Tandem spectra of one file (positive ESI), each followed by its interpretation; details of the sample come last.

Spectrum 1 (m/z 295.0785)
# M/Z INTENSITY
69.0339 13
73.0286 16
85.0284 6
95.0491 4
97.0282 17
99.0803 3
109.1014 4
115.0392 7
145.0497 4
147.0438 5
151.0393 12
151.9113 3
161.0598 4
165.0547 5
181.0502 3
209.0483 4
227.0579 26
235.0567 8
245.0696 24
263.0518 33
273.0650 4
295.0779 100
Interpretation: Ion C12H16NaO7+, likely [M+Na]+ of C12H16O7; structure open. Estimated probability 0.94. Retention 107 s.
Peaks: 69.0339 C4H5O+ | 73.0286 C3H5O2+ | 85.0284 C4H5O2+ | 95.0491 C6H7O+ | 97.0282 C5H5O2+ | 99.0803 C6H11O+ | 109.1014 C8H13+ | 115.0392 C5H7O3+ | 145.0497 C6H9O4+ | 147.0438 C9H7O2+ | 151.0393 C8H7O3+ | 161.0598 C10H9O2+ | 165.0547 C9H9O3+ | 181.0502 C9H9O4+ | 235.0567 C10H12NaO5+ (C2H4O2 lost) | 263.0518 C11H12NaO6+ (CH4O lost) | 295.0779 C12H16NaO7+ precursor

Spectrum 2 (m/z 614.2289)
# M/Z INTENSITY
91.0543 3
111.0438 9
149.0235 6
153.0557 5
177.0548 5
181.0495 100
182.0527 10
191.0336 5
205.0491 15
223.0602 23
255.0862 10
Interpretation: Ion C24H40NO17+, likely [M+NH4]+ of C24H36O17; structure open. Class: Prenol lipids. Estimated probability 0.99. Retention 106 s.
Peaks: 111.0438 C6H7O2+ | 149.0235 C8H5O3+ | 177.0548 C10H9O3+ | 181.0495 C9H9O4+ | 191.0336 C10H7O4+ | 205.0491 C11H9O4+ | 223.0602 C11H11O5+ | 255.0862 C12H15O6+

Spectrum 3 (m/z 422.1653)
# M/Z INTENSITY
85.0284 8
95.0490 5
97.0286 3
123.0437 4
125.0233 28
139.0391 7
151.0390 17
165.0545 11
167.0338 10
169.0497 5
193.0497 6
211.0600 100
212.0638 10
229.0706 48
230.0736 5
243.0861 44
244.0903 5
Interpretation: Ion C17H28NO11+, likely [M+NH4]+ of C17H24O11; structure open. Estimated probability 1.00. Retention 106 s.
Possible structures for C17H24O11 [M+NH4]+ (probability): Kingiside, COC(=O)C1=COC(OC2OC(CO)C(O)C(O)C2O)C2C(C)OC(=O)CC12 (0.39) | COC(=O)C1=COC(OC2OC(CO)C(O)C(O)C2O)C(C2CO2)C1CC=O (0.09) | something else (0.52)
Peaks: 85.0284 C4H5O2+ | 95.0490 C6H7O+ | 123.0437 C7H7O2+ | 125.0233 C6H5O3+ | 139.0391 C7H7O3+ | 151.0390 C8H7O3+ | 165.0545 C9H9O3+ | 167.0338 C8H7O4+ | 169.0497 C8H9O4+ | 193.0497 C10H9O4+ | 211.0600 C10H11O5+ | 229.0706 C10H13O6+ | 243.0861 C11H15O6+

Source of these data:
Species: Mus musculus
MS platform: Q Exactive
Preparation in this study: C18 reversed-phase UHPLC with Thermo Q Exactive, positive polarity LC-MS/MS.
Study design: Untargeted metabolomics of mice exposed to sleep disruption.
This injection: method: C18 reversed-phase UHPLC, positive mode, Q Exactive; strain: C57BL/6N; treatment: sleep disruption (group not specified)
Project: ONR MouseStudy
Keywords: Sleep disruption
Accession: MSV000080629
